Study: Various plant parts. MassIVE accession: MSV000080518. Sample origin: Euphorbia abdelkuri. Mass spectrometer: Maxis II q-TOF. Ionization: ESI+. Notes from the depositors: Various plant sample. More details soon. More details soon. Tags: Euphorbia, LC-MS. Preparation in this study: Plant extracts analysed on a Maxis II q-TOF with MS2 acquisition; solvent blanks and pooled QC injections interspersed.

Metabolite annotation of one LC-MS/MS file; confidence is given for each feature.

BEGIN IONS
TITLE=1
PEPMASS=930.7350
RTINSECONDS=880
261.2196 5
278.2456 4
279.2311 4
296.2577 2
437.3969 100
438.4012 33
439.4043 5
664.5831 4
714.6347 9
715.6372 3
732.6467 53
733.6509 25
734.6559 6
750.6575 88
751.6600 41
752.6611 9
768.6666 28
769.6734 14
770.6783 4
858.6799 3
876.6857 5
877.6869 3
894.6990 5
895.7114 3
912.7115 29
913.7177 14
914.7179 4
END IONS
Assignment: No confident match or formula.

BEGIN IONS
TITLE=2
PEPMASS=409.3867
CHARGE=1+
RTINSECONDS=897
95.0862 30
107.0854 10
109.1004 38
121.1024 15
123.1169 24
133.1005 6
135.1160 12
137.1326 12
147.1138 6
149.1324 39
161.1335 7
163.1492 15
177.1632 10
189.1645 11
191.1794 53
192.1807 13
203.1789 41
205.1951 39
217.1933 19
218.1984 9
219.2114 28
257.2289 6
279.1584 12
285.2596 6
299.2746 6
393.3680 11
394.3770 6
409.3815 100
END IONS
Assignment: The ion is best explained as C30H49+.
Peak formulas, by exact mass: 409.3815: C30H49+ precursor; 299.2746: C22H35+; 285.2596: C21H33+; 219.2114: C16H27+; 217.1933: C16H25+; 205.1951: C15H25+; 203.1789: C15H23+; 191.1794: C14H23+; 189.1645: C14H21+; 177.1632: C13H21+; 163.1492: C12H19+; 161.1335: C12H17+; 149.1324: C11H17+; 137.1326: C10H17+; 135.1160: C10H15+; 133.1005: C10H13+; 123.1169: C9H15+; 121.1024: C9H13+; 109.1004: C8H13+; 107.0854: C8H11+; 95.0862: C7H11+

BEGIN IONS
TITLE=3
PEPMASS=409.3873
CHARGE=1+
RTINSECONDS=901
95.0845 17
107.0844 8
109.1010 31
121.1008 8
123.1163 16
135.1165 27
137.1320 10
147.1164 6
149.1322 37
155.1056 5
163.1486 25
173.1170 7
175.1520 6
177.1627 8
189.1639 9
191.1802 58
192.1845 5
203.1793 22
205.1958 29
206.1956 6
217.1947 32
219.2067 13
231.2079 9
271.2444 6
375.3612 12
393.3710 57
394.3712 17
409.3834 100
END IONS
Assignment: Composition C30H49+; not identified further.
Peak formulas, by exact mass: 409.3834: C30H49+ precursor; 271.2444: C20H31+; 231.2079: C17H27+; 217.1947: C16H25+; 205.1958: C15H25+; 203.1793: C15H23+; 191.1802: C14H23+; 189.1639: C14H21+; 177.1627: C13H21+; 163.1486: C12H19+; 149.1322: C11H17+; 147.1164: C11H15+; 137.1320: C10H17+; 135.1165: C10H15+; 123.1163: C9H15+; 121.1008: C9H13+; 109.1010: C8H13+; 107.0844: C8H11+; 95.0845: C7H11+

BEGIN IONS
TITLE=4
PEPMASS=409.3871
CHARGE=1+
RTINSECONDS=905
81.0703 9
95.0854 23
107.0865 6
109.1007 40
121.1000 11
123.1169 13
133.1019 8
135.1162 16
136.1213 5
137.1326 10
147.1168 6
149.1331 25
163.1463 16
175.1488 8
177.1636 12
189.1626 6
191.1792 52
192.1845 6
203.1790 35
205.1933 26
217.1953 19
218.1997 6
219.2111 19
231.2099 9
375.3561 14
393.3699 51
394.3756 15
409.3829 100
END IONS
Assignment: Composition C30H49+; not identified further.
Peak formulas, by exact mass: 409.3829: C30H49+ precursor; 231.2099: C17H27+; 219.2111: C16H27+; 217.1953: C16H25+; 205.1933: C15H25+; 203.1790: C15H23+; 191.1792: C14H23+; 189.1626: C14H21+; 177.1636: C13H21+; 175.1488: C13H19+; 163.1463: C12H19+; 149.1331: C11H17+; 147.1168: C11H15+; 137.1326: C10H17+; 135.1162: C10H15+; 133.1019: C10H13+; 123.1169: C9H15+; 121.1000: C9H13+; 109.1007: C8H13+; 107.0865: C8H11+; 95.0854: C7H11+; 81.0703: C6H9+

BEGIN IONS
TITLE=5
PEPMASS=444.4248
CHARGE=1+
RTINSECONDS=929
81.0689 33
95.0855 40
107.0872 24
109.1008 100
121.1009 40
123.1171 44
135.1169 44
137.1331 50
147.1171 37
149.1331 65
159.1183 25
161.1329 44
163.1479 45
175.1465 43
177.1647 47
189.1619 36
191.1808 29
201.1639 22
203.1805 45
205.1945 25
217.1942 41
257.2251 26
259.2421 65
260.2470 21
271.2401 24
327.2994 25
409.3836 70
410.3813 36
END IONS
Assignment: Composition C30H54NO+; not identified further.
Peak formulas, by exact mass: 410.3813: C29H48N+ loss of CH6O; 409.3836: C30H49+ loss of H2O + NH3; 271.2401: C20H31+; 259.2421: C19H31+; 257.2251: C19H29+; 217.1942: C16H25+; 205.1945: C15H25+; 203.1805: C15H23+; 201.1639: C15H21+; 191.1808: C14H23+; 189.1619: C14H21+; 177.1647: C13H21+; 175.1465: C13H19+; 163.1479: C12H19+; 161.1329: C12H17+; 159.1183: C12H15+; 149.1331: C11H17+; 147.1171: C11H15+; 137.1331: C10H17+; 135.1169: C10H15+; 123.1171: C9H15+; 121.1009: C9H13+; 109.1008: C8H13+; 95.0855: C7H11+; 81.0689: C6H9+

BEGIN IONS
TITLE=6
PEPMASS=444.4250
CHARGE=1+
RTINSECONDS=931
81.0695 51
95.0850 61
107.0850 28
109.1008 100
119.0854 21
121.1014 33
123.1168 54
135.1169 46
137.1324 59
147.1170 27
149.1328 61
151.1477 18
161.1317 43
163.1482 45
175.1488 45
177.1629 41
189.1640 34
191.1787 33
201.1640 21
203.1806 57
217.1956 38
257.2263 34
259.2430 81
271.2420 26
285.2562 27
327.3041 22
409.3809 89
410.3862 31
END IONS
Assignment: Ion C30H54NO+, likely [M+NH4]+ of C30H50O; structure open.
Peak formulas, by exact mass: 409.3809: C30H49+ loss of H2O + NH3; 327.3041: C24H39+; 285.2562: C21H33+; 271.2420: C20H31+; 259.2430: C19H31+; 257.2263: C19H29+; 217.1956: C16H25+; 203.1806: C15H23+; 201.1640: C15H21+; 191.1787: C14H23+; 189.1640: C14H21+; 177.1629: C13H21+; 175.1488: C13H19+; 163.1482: C12H19+; 161.1317: C12H17+; 151.1477: C11H19+; 149.1328: C11H17+; 147.1170: C11H15+; 137.1324: C10H17+; 135.1169: C10H15+; 123.1168: C9H15+; 121.1014: C9H13+; 119.0854: C9H11+; 109.1008: C8H13+; 107.0850: C8H11+; 95.0850: C7H11+; 81.0695: C6H9+
Possible structures (probability): 2,3-Oxidosqualene, CC(C)=CCCC(C)=CCCC(C)=CCCC=C(C)CCC=C(C)CCC1OC1(C)C as [M+NH4]+, p=18%; C=CC(C)(O)CCC=C(C)CCC=C(C)CCC=C(C)CCC=C(C)CCC=C(C)C as [M+NH4]+, p=4%; 12-hydroxysqualene, CC(C)=CCCC(C)=CCCC(C)=CCC(O)C=C(C)CCC=C(C)CCC=C(C)C as [M+NH4]+, p=3%; CC(C)=CCCC(C)(O)C1CCC2(C)C1CCC1C3(C)CCC(N)C(C)(C)C3CCC12C as [M+H]+, p=3%; other, p=72%

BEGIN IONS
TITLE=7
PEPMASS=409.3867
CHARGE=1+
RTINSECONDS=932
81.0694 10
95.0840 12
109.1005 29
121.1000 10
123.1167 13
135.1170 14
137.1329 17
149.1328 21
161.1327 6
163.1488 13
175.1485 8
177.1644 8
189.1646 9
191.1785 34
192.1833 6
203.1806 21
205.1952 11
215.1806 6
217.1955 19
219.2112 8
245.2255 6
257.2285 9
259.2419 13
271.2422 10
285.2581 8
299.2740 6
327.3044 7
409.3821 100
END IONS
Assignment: Composition C30H49+; not identified further.
Peak formulas, by exact mass: 409.3821: C30H49+ precursor; 327.3044: C24H39+ loss of C6H10; 299.2740: C22H35+; 285.2581: C21H33+; 271.2422: C20H31+; 259.2419: C19H31+; 257.2285: C19H29+; 245.2255: C18H29+; 219.2112: C16H27+; 217.1955: C16H25+; 215.1806: C16H23+; 205.1952: C15H25+; 203.1806: C15H23+; 191.1785: C14H23+; 189.1646: C14H21+; 177.1644: C13H21+; 175.1485: C13H19+; 163.1488: C12H19+; 161.1327: C12H17+; 149.1328: C11H17+; 137.1329: C10H17+; 135.1170: C10H15+; 123.1167: C9H15+; 121.1000: C9H13+; 109.1005: C8H13+; 95.0840: C7H11+; 81.0694: C6H9+

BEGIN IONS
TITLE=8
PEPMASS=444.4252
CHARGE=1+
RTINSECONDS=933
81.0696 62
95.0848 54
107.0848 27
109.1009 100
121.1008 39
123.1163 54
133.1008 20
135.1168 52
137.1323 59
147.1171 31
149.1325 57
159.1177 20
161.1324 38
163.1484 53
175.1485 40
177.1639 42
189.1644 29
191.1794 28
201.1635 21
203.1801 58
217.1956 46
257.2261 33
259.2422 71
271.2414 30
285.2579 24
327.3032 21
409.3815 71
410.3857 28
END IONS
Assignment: Ion C30H54NO+, likely [M+NH4]+ of C30H50O; structure open.
Peak formulas, by exact mass: 409.3815: C30H49+ loss of H2O + NH3; 327.3032: C24H39+; 285.2579: C21H33+; 271.2414: C20H31+; 259.2422: C19H31+; 257.2261: C19H29+; 217.1956: C16H25+; 203.1801: C15H23+; 201.1635: C15H21+; 191.1794: C14H23+; 189.1644: C14H21+; 177.1639: C13H21+; 175.1485: C13H19+; 163.1484: C12H19+; 161.1324: C12H17+; 159.1177: C12H15+; 149.1325: C11H17+; 147.1171: C11H15+; 137.1323: C10H17+; 135.1168: C10H15+; 133.1008: C10H13+; 123.1163: C9H15+; 121.1008: C9H13+; 109.1009: C8H13+; 107.0848: C8H11+; 95.0848: C7H11+; 81.0696: C6H9+
Possible structures (probability): 2,3-Oxidosqualene, CC(C)=CCCC(C)=CCCC(C)=CCCC=C(C)CCC=C(C)CCC1OC1(C)C as [M+NH4]+, p=18%; C=CC(C)(O)CCC=C(C)CCC=C(C)CCC=C(C)CCC=C(C)CCC=C(C)C as [M+NH4]+, p=4%; 12-hydroxysqualene, CC(C)=CCCC(C)=CCCC(C)=CCC(O)C=C(C)CCC=C(C)CCC=C(C)C as [M+NH4]+, p=3%; CC(C)=CCCC(C)(O)C1CCC2(C)C1CCC1C3(C)CCC(N)C(C)(C)C3CCC12C as [M+H]+, p=3%; other, p=72%

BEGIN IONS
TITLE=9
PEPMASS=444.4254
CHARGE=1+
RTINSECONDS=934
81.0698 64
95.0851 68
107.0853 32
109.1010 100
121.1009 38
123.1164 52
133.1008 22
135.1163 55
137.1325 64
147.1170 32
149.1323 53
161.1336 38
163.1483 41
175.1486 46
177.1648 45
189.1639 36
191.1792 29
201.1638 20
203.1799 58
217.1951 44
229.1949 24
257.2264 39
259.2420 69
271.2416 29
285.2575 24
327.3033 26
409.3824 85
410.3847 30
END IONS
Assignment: Ion C30H54NO+, likely [M+NH4]+ of C30H50O; structure open.
Peak formulas, by exact mass: 409.3824: C30H49+ loss of H2O + NH3; 327.3033: C24H39+; 285.2575: C21H33+; 271.2416: C20H31+; 259.2420: C19H31+; 257.2264: C19H29+; 229.1949: C17H25+; 217.1951: C16H25+; 203.1799: C15H23+; 201.1638: C15H21+; 191.1792: C14H23+; 189.1639: C14H21+; 177.1648: C13H21+; 175.1486: C13H19+; 163.1483: C12H19+; 161.1336: C12H17+; 149.1323: C11H17+; 147.1170: C11H15+; 137.1325: C10H17+; 135.1163: C10H15+; 133.1008: C10H13+; 123.1164: C9H15+; 121.1009: C9H13+; 109.1010: C8H13+; 107.0853: C8H11+; 95.0851: C7H11+; 81.0698: C6H9+
Possible structures (probability): 2,3-Oxidosqualene, CC(C)=CCCC(C)=CCCC(C)=CCCC=C(C)CCC=C(C)CCC1OC1(C)C as [M+NH4]+, p=18%; C=CC(C)(O)CCC=C(C)CCC=C(C)CCC=C(C)CCC=C(C)CCC=C(C)C as [M+NH4]+, p=4%; 12-hydroxysqualene, CC(C)=CCCC(C)=CCCC(C)=CCC(O)C=C(C)CCC=C(C)CCC=C(C)C as [M+NH4]+, p=3%; CC(C)=CCCC(C)(O)C1CCC2(C)C1CCC1C3(C)CCC(N)C(C)(C)C3CCC12C as [M+H]+, p=3%; other, p=72%

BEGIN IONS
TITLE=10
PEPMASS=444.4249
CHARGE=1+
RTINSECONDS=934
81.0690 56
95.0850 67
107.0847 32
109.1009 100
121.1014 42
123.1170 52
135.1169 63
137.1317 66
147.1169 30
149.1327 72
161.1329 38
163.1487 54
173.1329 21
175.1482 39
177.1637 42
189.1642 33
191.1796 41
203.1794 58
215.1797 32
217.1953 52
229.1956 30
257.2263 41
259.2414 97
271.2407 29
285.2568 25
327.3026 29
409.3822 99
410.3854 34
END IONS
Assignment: Ion C30H54NO+, likely [M+NH4]+ of C30H50O; structure open.
Peak formulas, by exact mass: 409.3822: C30H49+ loss of H2O + NH3; 327.3026: C24H39+; 285.2568: C21H33+; 271.2407: C20H31+; 259.2414: C19H31+; 257.2263: C19H29+; 229.1956: C17H25+; 217.1953: C16H25+; 215.1797: C16H23+; 203.1794: C15H23+; 191.1796: C14H23+; 189.1642: C14H21+; 177.1637: C13H21+; 175.1482: C13H19+; 173.1329: C13H17+; 163.1487: C12H19+; 161.1329: C12H17+; 149.1327: C11H17+; 147.1169: C11H15+; 137.1317: C10H17+; 135.1169: C10H15+; 123.1170: C9H15+; 121.1014: C9H13+; 109.1009: C8H13+; 107.0847: C8H11+; 95.0850: C7H11+; 81.0690: C6H9+
Possible structures (probability): 2,3-Oxidosqualene, CC(C)=CCCC(C)=CCCC(C)=CCCC=C(C)CCC=C(C)CCC1OC1(C)C as [M+NH4]+, p=18%; C=CC(C)(O)CCC=C(C)CCC=C(C)CCC=C(C)CCC=C(C)CCC=C(C)C as [M+NH4]+, p=4%; 12-hydroxysqualene, CC(C)=CCCC(C)=CCCC(C)=CCC(O)C=C(C)CCC=C(C)CCC=C(C)C as [M+NH4]+, p=3%; CC(C)=CCCC(C)(O)C1CCC2(C)C1CCC1C3(C)CCC(N)C(C)(C)C3CCC12C as [M+H]+, p=3%; other, p=72%

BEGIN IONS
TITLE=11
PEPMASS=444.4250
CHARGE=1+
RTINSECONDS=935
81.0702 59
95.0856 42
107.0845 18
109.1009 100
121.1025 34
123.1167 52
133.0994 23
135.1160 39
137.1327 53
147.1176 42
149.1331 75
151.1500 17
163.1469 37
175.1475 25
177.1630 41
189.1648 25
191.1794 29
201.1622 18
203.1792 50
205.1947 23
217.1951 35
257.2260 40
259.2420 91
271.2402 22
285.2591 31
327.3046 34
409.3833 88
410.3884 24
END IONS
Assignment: Ion C30H54NO+, likely [M+NH4]+ of C30H50O; structure open.
Peak formulas, by exact mass: 409.3833: C30H49+ loss of H2O + NH3; 327.3046: C24H39+; 285.2591: C21H33+; 271.2402: C20H31+; 259.2420: C19H31+; 257.2260: C19H29+; 217.1951: C16H25+; 205.1947: C15H25+; 203.1792: C15H23+; 201.1622: C15H21+; 191.1794: C14H23+; 189.1648: C14H21+; 177.1630: C13H21+; 175.1475: C13H19+; 163.1469: C12H19+; 149.1331: C11H17+; 147.1176: C11H15+; 137.1327: C10H17+; 135.1160: C10H15+; 133.0994: C10H13+; 123.1167: C9H15+; 121.1025: C9H13+; 109.1009: C8H13+; 107.0845: C8H11+; 95.0856: C7H11+; 81.0702: C6H9+
Possible structures (probability): 2,3-Oxidosqualene, CC(C)=CCCC(C)=CCCC(C)=CCCC=C(C)CCC=C(C)CCC1OC1(C)C as [M+NH4]+, p=18%; C=CC(C)(O)CCC=C(C)CCC=C(C)CCC=C(C)CCC=C(C)CCC=C(C)C as [M+NH4]+, p=4%; 12-hydroxysqualene, CC(C)=CCCC(C)=CCCC(C)=CCC(O)C=C(C)CCC=C(C)CCC=C(C)C as [M+NH4]+, p=3%; CC(C)=CCCC(C)(O)C1CCC2(C)C1CCC1C3(C)CCC(N)C(C)(C)C3CCC12C as [M+H]+, p=3%; other, p=72%

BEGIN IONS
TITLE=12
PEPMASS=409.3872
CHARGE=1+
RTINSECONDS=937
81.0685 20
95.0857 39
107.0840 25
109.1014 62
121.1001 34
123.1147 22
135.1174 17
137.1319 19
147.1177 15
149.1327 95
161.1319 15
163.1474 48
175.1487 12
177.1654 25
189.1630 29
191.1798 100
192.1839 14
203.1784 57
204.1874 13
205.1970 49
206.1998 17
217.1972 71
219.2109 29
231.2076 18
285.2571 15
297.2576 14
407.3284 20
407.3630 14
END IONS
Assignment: Composition C30H49+; not identified further.
Peak formulas, by exact mass: 297.2576: C22H33+; 285.2571: C21H33+; 231.2076: C17H27+; 219.2109: C16H27+; 217.1972: C16H25+; 205.1970: C15H25+; 203.1784: C15H23+; 191.1798: C14H23+; 189.1630: C14H21+; 177.1654: C13H21+; 175.1487: C13H19+; 163.1474: C12H19+; 161.1319: C12H17+; 149.1327: C11H17+; 147.1177: C11H15+; 137.1319: C10H17+; 135.1174: C10H15+; 123.1147: C9H15+; 121.1001: C9H13+; 109.1014: C8H13+; 107.0840: C8H11+; 95.0857: C7H11+; 81.0685: C6H9+
Possible structures (probability): beta-amyrin, CC1(C)CCC2(C)CCC3(C)C(=CCC4C5(C)CCC(O)C(C)(C)C5CCC43C)C2C1 as [M+H-H2O]+, p=7%; Dammarenediol II, CC(C)=CCCC(C)(O)C1CCC2(C)C1CCC1C3(C)CCC(O)C(C)(C)C3CCC12C as [M+H-2H2O]+, p=6%; other, p=87%

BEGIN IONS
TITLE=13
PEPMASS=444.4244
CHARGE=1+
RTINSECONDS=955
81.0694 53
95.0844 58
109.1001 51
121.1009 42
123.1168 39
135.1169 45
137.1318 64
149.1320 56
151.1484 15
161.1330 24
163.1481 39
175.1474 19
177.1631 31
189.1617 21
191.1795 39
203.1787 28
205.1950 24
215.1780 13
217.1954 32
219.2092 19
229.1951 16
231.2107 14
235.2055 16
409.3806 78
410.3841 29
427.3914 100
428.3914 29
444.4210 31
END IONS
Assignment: Composition C30H54NO+; not identified further. Class: Prenol lipids.
Peak formulas, by exact mass: 444.4210: C30H54NO+ precursor; 428.3914: C29H50NO+ loss of CH4; 427.3914: C30H51O+ loss of NH3; 409.3806: C30H49+ loss of H2O + NH3; 235.2055: C16H27O+; 231.2107: C17H27+; 229.1951: C17H25+; 219.2092: C16H27+; 217.1954: C16H25+; 215.1780: C16H23+; 205.1950: C15H25+; 203.1787: C15H23+; 191.1795: C14H23+; 189.1617: C14H21+; 177.1631: C13H21+; 175.1474: C13H19+; 163.1481: C12H19+; 161.1330: C12H17+; 151.1484: C11H19+; 149.1320: C11H17+; 137.1318: C10H17+; 135.1169: C10H15+; 123.1168: C9H15+; 121.1009: C9H13+; 109.1001: C8H13+; 95.0844: C7H11+; 81.0694: C6H9+

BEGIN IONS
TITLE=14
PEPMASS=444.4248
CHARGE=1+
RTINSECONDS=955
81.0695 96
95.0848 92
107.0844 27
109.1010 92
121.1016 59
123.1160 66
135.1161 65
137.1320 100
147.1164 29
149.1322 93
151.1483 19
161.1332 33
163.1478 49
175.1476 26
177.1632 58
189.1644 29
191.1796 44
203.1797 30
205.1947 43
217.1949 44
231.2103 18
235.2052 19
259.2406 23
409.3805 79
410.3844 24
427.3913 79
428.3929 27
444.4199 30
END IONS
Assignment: Composition C30H54NO+; not identified further.
Peak formulas, by exact mass: 444.4199: C30H54NO+ precursor; 427.3913: C30H51O+ loss of NH3; 409.3805: C30H49+ loss of H2O + NH3; 259.2406: C19H31+; 235.2052: C16H27O+; 231.2103: C17H27+; 217.1949: C16H25+; 205.1947: C15H25+; 203.1797: C15H23+; 191.1796: C14H23+; 189.1644: C14H21+; 177.1632: C13H21+; 175.1476: C13H19+; 163.1478: C12H19+; 161.1332: C12H17+; 151.1483: C11H19+; 149.1322: C11H17+; 147.1164: C11H15+; 137.1320: C10H17+; 135.1161: C10H15+; 123.1160: C9H15+; 121.1016: C9H13+; 109.1010: C8H13+; 107.0844: C8H11+; 95.0848: C7H11+; 81.0695: C6H9+

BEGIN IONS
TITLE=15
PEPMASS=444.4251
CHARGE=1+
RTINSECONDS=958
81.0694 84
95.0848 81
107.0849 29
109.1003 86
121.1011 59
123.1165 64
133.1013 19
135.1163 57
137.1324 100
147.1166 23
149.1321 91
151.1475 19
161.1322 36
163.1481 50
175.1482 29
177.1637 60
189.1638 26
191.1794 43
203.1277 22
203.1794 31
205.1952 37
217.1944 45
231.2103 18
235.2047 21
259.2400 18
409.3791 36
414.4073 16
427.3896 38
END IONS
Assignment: Composition C30H54NO+; not identified further. Class: Prenol lipids.
Peak formulas, by exact mass: 427.3896: C30H51O+ loss of NH3; 414.4073: C29H52N+ loss of CH2O; 409.3791: C30H49+ loss of H2O + NH3; 259.2400: C19H31+; 235.2047: C16H27O+; 231.2103: C17H27+; 217.1944: C16H25+; 205.1952: C15H25+; 203.1794: C15H23+; 191.1794: C14H23+; 189.1638: C14H21+; 177.1637: C13H21+; 175.1482: C13H19+; 163.1481: C12H19+; 161.1322: C12H17+; 151.1475: C11H19+; 149.1321: C11H17+; 147.1166: C11H15+; 137.1324: C10H17+; 135.1163: C10H15+; 133.1013: C10H13+; 123.1165: C9H15+; 121.1011: C9H13+; 109.1003: C8H13+; 107.0849: C8H11+; 95.0848: C7H11+; 81.0694: C6H9+
Possible structures (probability): 2,3-Oxidosqualene, CC(C)=CCCC(C)=CCCC(C)=CCCC=C(C)CCC=C(C)CCC1OC1(C)C as [M+NH4]+, p=26%; CC(C)=CCCC(C)(O)C1CCC2(C)C1CCC1C3(C)CCC(N)C(C)(C)C3CCC12C as [M+H]+, p=4%; other, p=70%

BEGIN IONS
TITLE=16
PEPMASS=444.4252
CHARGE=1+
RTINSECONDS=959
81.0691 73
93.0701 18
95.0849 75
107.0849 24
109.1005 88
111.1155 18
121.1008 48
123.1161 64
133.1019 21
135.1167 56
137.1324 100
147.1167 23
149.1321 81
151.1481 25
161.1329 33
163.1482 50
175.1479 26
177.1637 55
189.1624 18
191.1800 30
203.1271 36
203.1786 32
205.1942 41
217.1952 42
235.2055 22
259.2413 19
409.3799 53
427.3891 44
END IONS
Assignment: Composition C30H54NO+; not identified further. Class: Prenol lipids.
Peak formulas, by exact mass: 427.3891: C30H51O+ loss of NH3; 409.3799: C30H49+ loss of H2O + NH3; 259.2413: C19H31+; 235.2055: C16H27O+; 217.1952: C16H25+; 205.1942: C15H25+; 203.1786: C15H23+; 191.1800: C14H23+; 189.1624: C14H21+; 177.1637: C13H21+; 175.1479: C13H19+; 163.1482: C12H19+; 161.1329: C12H17+; 151.1481: C11H19+; 149.1321: C11H17+; 147.1167: C11H15+; 137.1324: C10H17+; 135.1167: C10H15+; 133.1019: C10H13+; 123.1161: C9H15+; 121.1008: C9H13+; 111.1155: C8H15+; 109.1005: C8H13+; 107.0849: C8H11+; 95.0849: C7H11+; 93.0701: C7H9+; 81.0691: C6H9+
Possible structures (probability): 2,3-Oxidosqualene, CC(C)=CCCC(C)=CCCC(C)=CCCC=C(C)CCC=C(C)CCC1OC1(C)C as [M+NH4]+, p=26%; CC(C)=CCCC(C)(O)C1CCC2(C)C1CCC1C3(C)CCC(N)C(C)(C)C3CCC12C as [M+H]+, p=4%; other, p=70%

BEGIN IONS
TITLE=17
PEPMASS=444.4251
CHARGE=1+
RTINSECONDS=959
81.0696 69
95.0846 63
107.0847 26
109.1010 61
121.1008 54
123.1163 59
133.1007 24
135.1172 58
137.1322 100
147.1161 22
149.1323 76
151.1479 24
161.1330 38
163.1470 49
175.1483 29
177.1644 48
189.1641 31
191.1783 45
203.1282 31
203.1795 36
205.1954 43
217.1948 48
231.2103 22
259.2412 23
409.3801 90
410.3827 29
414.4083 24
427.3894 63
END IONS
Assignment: Composition C30H54NO+; not identified further.
Peak formulas, by exact mass: 427.3894: C30H51O+ loss of NH3; 414.4083: C29H52N+ loss of CH2O; 409.3801: C30H49+ loss of H2O + NH3; 259.2412: C19H31+; 231.2103: C17H27+; 217.1948: C16H25+; 205.1954: C15H25+; 203.1795: C15H23+; 191.1783: C14H23+; 189.1641: C14H21+; 177.1644: C13H21+; 175.1483: C13H19+; 163.1470: C12H19+; 161.1330: C12H17+; 151.1479: C11H19+; 149.1323: C11H17+; 147.1161: C11H15+; 137.1322: C10H17+; 135.1172: C10H15+; 133.1007: C10H13+; 123.1163: C9H15+; 121.1008: C9H13+; 109.1010: C8H13+; 107.0847: C8H11+; 95.0846: C7H11+; 81.0696: C6H9+

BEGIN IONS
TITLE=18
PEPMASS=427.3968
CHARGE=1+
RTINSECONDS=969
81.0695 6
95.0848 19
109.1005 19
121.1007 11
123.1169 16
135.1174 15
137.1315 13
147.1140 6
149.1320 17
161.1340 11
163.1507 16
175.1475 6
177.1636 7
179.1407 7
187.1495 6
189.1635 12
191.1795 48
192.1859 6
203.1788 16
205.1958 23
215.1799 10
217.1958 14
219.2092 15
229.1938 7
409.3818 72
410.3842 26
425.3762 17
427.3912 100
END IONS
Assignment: Ion C30H51O+, likely [M+H]+ of C30H50O; structure open. Class: Prenol lipids.
Peak formulas, by exact mass: 427.3912: C30H51O+ precursor; 409.3818: C30H49+ loss of H2O; 229.1938: C17H25+; 219.2092: C16H27+; 217.1958: C16H25+; 215.1799: C16H23+; 205.1958: C15H25+; 203.1788: C15H23+; 191.1795: C14H23+; 189.1635: C14H21+; 187.1495: C14H19+; 179.1407: C12H19O+; 177.1636: C13H21+; 175.1475: C13H19+; 161.1340: C12H17+; 149.1320: C11H17+; 137.1315: C10H17+; 135.1174: C10H15+; 123.1169: C9H15+; 121.1007: C9H13+; 109.1005: C8H13+; 95.0848: C7H11+; 81.0695: C6H9+

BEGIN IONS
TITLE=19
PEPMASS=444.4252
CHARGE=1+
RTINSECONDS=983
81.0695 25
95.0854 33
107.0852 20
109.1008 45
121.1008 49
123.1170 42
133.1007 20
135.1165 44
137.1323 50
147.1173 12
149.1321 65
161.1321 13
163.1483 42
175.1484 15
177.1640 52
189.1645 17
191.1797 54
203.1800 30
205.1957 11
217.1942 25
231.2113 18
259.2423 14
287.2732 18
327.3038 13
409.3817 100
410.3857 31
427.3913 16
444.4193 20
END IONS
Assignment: Composition C30H54NO+; not identified further. Class: Prenol lipids.
Peak formulas, by exact mass: 444.4193: C30H54NO+ precursor; 427.3913: C30H51O+ loss of NH3; 409.3817: C30H49+ loss of H2O + NH3; 327.3038: C24H39+; 287.2732: C21H35+; 259.2423: C19H31+; 231.2113: C17H27+; 217.1942: C16H25+; 205.1957: C15H25+; 203.1800: C15H23+; 191.1797: C14H23+; 189.1645: C14H21+; 177.1640: C13H21+; 175.1484: C13H19+; 163.1483: C12H19+; 161.1321: C12H17+; 149.1321: C11H17+; 147.1173: C11H15+; 137.1323: C10H17+; 135.1165: C10H15+; 133.1007: C10H13+; 123.1170: C9H15+; 121.1008: C9H13+; 109.1008: C8H13+; 107.0852: C8H11+; 95.0854: C7H11+; 81.0695: C6H9+

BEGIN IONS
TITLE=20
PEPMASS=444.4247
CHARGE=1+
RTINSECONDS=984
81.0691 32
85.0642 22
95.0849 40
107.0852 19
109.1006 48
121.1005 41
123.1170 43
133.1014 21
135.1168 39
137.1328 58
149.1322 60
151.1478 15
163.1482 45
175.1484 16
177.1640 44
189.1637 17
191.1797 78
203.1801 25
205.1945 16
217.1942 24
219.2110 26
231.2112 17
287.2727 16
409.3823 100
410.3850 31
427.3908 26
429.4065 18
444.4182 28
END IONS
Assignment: Composition C30H54NO+; not identified further. Class: Prenol lipids.
Peak formulas, by exact mass: 444.4182: C30H54NO+ precursor; 427.3908: C30H51O+ loss of NH3; 409.3823: C30H49+ loss of H2O + NH3; 287.2727: C21H35+; 231.2112: C17H27+; 219.2110: C16H27+; 217.1942: C16H25+; 205.1945: C15H25+; 203.1801: C15H23+; 191.1797: C14H23+; 189.1637: C14H21+; 177.1640: C13H21+; 175.1484: C13H19+; 163.1482: C12H19+; 151.1478: C11H19+; 149.1322: C11H17+; 137.1328: C10H17+; 135.1168: C10H15+; 133.1014: C10H13+; 123.1170: C9H15+; 121.1005: C9H13+; 109.1006: C8H13+; 107.0852: C8H11+; 95.0849: C7H11+; 85.0642: C5H9O+; 81.0691: C6H9+

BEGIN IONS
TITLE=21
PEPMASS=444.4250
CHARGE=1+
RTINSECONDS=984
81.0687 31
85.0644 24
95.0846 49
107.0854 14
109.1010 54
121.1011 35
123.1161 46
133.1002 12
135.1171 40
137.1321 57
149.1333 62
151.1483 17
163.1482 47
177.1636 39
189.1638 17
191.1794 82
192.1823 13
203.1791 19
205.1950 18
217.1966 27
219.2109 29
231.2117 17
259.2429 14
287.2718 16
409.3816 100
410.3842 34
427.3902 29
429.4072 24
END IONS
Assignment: Composition C30H54NO+; not identified further. Class: Prenol lipids.
Peak formulas, by exact mass: 427.3902: C30H51O+ loss of NH3; 409.3816: C30H49+ loss of H2O + NH3; 287.2718: C21H35+; 259.2429: C19H31+; 231.2117: C17H27+; 219.2109: C16H27+; 217.1966: C16H25+; 205.1950: C15H25+; 203.1791: C15H23+; 191.1794: C14H23+; 189.1638: C14H21+; 177.1636: C13H21+; 163.1482: C12H19+; 151.1483: C11H19+; 149.1333: C11H17+; 137.1321: C10H17+; 135.1171: C10H15+; 133.1002: C10H13+; 123.1161: C9H15+; 121.1011: C9H13+; 109.1010: C8H13+; 107.0854: C8H11+; 95.0846: C7H11+; 85.0644: C5H9O+; 81.0687: C6H9+

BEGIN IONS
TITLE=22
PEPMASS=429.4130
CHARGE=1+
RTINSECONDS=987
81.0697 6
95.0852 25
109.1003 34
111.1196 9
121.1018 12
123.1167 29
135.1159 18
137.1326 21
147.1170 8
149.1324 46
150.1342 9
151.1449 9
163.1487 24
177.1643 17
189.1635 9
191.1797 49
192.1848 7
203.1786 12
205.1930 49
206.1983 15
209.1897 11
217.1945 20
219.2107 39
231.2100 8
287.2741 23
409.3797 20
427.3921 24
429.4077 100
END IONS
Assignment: Ion C30H53O+, likely [M+H]+ of C30H52O; structure open.
Peak formulas, by exact mass: 429.4077: C30H53O+ precursor; 287.2741: C21H35+; 231.2100: C17H27+; 219.2107: C16H27+; 217.1945: C16H25+; 209.1897: C14H25O+; 205.1930: C15H25+; 203.1786: C15H23+; 191.1797: C14H23+; 189.1635: C14H21+; 177.1643: C13H21+; 163.1487: C12H19+; 149.1324: C11H17+; 147.1170: C11H15+; 137.1326: C10H17+; 135.1159: C10H15+; 123.1167: C9H15+; 121.1018: C9H13+; 109.1003: C8H13+; 95.0852: C7H11+; 81.0697: C6H9+
Possible structures for C30H52O [M+H]+ (probability): Diplopterol, CC(C)(O)C1CCC2(C)C1CCC1(C)C2CCC2C3(C)CCCC(C)(C)C3CCC21C, p=5%; Epifriedelanol, CC1C(O)CCC2C1(C)CCC1C2(C)CCC2(C)C3CC(C)(C)CCC3(C)CCC12C, p=5%; CC1CCC2(C)CCC3(C)C(CCC4C5(C)C(O)CCC(C)(C)C5CCC43C)C2C1C, p=4%; moretan-29-ol, CC(CO)C1CCC2(C)C1CCC1(C)C2CCC2C3(C)CCCC(C)(C)C3CCC21C, p=4%; Tetrahymanol, CC1(C)CCCC2(C)C1CCC1(C)C2CCC2C3(C)CCC(O)C(C)(C)C3CCC21C, p=3%; other, p=79%
